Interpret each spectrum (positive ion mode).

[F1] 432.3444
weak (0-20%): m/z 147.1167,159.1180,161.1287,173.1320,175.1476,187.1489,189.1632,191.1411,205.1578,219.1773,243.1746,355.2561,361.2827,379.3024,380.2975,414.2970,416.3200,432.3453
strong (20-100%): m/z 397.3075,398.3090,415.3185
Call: Likely formula C27H42O3 ([M+NH4]+, ion C27H46NO3+). RT = 378 s.
Peak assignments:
- 432.3453 C27H46NO3+ precursor
- 415.3185 C27H43O3+
- 397.3075 C27H41O2+
- 205.1578 C14H21O+
- 175.1476 C13H19+

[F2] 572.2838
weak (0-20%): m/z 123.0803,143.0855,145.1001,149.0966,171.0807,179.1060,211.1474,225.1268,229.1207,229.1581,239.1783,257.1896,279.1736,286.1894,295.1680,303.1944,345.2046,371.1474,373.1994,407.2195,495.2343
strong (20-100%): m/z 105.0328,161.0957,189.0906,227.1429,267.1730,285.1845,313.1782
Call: Likely formula C31H38O9 ([M+NH4]+, ion C31H42NO9+). RT = 379 s.
Peak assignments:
- 495.2343 C29H35O7+
- 407.2195 C26H31O4+
- 373.1994 C22H29O5+
- 371.1474 C21H23O6+
- 345.2046 C21H29O4+
- 313.1782 C20H25O3+
- 303.1944 C19H27O3+
- 295.1680 C20H23O2+
- 285.1845 C19H25O2+
- 279.1736 C20H23O+
- 267.1730 C19H23O+
- 257.1896 C18H25O+
- 239.1783 C18H23+
- 229.1581 C16H21O+
- 229.1207 C15H17O2+
- 227.1429 C16H19O+
- 225.1268 C16H17O+
- 211.1474 C16H19+
- 189.0906 C12H13O2+
- 179.1060 C11H15O2+
- 171.0807 C12H11O+
- 161.0957 C11H13O+
- 149.0966 C10H13O+
- 143.0855 C11H11+
- 123.0803 C8H11O+
- 105.0328 C7H5O+

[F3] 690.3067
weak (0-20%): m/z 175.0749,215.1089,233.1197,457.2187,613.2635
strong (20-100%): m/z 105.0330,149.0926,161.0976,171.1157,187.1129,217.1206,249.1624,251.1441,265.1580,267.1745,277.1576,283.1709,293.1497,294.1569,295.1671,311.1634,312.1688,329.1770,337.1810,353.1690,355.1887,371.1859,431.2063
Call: Ion formula C35H48NO13+; adduct and structure open. RT = 381 s.
Peak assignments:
- 613.2635 C33H41O11+
- 457.2187 C26H33O7+
- 431.2063 C24H31O7+
- 371.1859 C22H27O5+
- 355.1887 C22H27O4+
- 329.1770 C23H23NO+•
- 311.1634 C20H23O3+
- 295.1671 C20H23O2+
- 277.1576 C20H21O+
- 267.1745 C19H23O+
- 265.1580 C19H21O+
- 249.1624 C19H21+
- 233.1197 C17H15N+•
- 217.1206 C14H17O2+
- 175.0749 C11H11O2+
- 171.1157 C13H15+
- 105.0330 C7H5O+

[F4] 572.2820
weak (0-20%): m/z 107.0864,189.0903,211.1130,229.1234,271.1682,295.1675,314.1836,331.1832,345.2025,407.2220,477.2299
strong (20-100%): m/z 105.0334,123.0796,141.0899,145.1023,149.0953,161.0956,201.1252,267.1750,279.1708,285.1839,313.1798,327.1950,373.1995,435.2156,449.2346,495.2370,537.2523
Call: Likely formula C31H38O9 ([M+NH4]+, ion C31H42NO9+). RT = 383 s.
Peak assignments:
- 495.2370 C29H35O7+
- 435.2156 C27H31O5+
- 407.2220 C26H31O4+
- 373.1995 C22H29O5+
- 327.1950 C21H27O3+
- 313.1798 C20H25O3+
- 295.1675 C20H23O2+
- 285.1839 C19H25O2+
- 271.1682 C18H23O2+
- 267.1750 C19H23O+
- 189.0903 C12H13O2+
- 161.0956 C11H13O+
- 149.0953 C10H13O+
- 141.0899 C8H13O2+
- 123.0796 C8H11O+
- 105.0334 C7H5O+

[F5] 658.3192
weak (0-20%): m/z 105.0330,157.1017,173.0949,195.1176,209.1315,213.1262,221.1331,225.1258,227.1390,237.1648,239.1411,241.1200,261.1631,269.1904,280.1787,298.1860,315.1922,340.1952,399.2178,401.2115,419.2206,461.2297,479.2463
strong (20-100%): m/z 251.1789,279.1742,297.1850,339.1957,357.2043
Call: Likely formula C35H44O11 ([M+NH4]+, ion C35H48NO11+). RT = 388 s.
Peak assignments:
- 479.2463 C22H39O11+
- 461.2297 C29H33O5+
- 419.2206 C27H31O4+
- 401.2115 C27H29O3+
- 357.2043 C22H29O4+
- 340.1952 C14H30NO8+
- 339.1957 C22H27O3+
- 297.1850 C20H25O2+
- 279.1742 C20H23O+
- 269.1904 C19H25O+
- 261.1631 C20H21+
- 251.1789 C19H23+
- 239.1411 C17H19O+
- 225.1258 C16H17O+
- 213.1262 C15H17O+
- 209.1315 C16H17+
- 157.1017 C12H13+
- 105.0330 C7H5O+

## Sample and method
Source given for the study: eudicotyledons
Acquired on: Maxis II q-TOF
Preparation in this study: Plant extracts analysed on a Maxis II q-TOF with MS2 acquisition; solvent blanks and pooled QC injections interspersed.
Title: Various plant parts
Keywords: Euphorbia, LC-MS
